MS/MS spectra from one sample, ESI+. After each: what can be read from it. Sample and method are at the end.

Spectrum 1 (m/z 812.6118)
98.985 0.029, 184.071 1.000, 185.075 0.149, 208.000 0.048, 337.272 0.031,
339.286 0.061 [C21H39O3+], 340.288 0.023, 372.372 0.026, 433.231 0.022, 606.492 0.031,
632.578 0.025, 652.592 0.033, 670.487 0.022, 671.630 0.022, 752.531 0.025,
809.572 0.027, 810.606 0.087, 812.611 0.109
Call: phosphatidylcholine; PC 38:3; C46H86NO8P; [M+H]+. It comes off at 11.8 min.

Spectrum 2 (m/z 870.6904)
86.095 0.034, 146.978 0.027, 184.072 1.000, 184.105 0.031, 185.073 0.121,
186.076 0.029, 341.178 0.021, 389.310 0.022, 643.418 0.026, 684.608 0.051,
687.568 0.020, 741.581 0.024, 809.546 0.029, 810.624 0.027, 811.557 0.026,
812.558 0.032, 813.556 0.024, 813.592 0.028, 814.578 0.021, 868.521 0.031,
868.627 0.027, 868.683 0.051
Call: Likely formula C50H96NO8P ([M+H]+, ion C50H97NO8P+). (p = 1.00). It comes off at 9.7 min.

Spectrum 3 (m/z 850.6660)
120.964 0.059, 184.071 1.000, 184.779 0.053, 185.076 0.141, 306.280 0.041,
411.301 0.058, 506.139 0.038, 556.228 0.043, 721.496 0.041, 749.436 0.039,
773.620 0.040, 780.557 0.083, 782.573 0.042, 788.508 0.043, 789.576 0.048,
791.592 0.065 [C47H84O7P+ loss of C3H9N], 793.595 0.066, 796.519 0.045, 807.985 0.086, 848.545 0.051,
848.647 0.171, 850.674 0.194
Call: Ion formula C50H93NO7P+; adduct and structure open. Class: Glycerophospholipids. (p = 0.98). It comes off at 12.2 min.

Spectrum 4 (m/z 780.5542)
86.100 0.025, 146.981 0.093, 184.073 1.000, 184.140 0.023, 294.311 0.023,
337.272 0.026, 361.264 0.024, 362.276 0.025, 389.308 0.045, 390.310 0.051 [C21H45NO3P+],
575.503 0.045, 597.488 0.062, 599.500 0.112 [C39H67O4+ loss of C5H12NO4P], 721.469 0.048, 721.597 0.025,
722.481 0.028, 723.492 0.124 [C41H72O8P+ loss of C3H7N], 724.508 0.027, 725.520 0.023, 733.492 0.024,
734.531 0.032, 780.555 0.135 [C44H79NO8P+ precursor]
Call: Lipid PC 36:5 (C44H78NO8P, [M+H]+); chains and positions are not fixed. (p = 0.91). It comes off at 12.6 min.

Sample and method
Organism: Homo sapiens
Mass spectrometer: maXis
Study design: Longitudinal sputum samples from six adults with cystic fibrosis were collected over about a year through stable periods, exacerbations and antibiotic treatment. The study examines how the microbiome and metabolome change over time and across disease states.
Extract: ethyl acetate and methanol
Clinical group: cystic fibrosis
Method: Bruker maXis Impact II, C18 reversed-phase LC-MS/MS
Material: sputum
Study: Longitudinal CF Sputum Samples
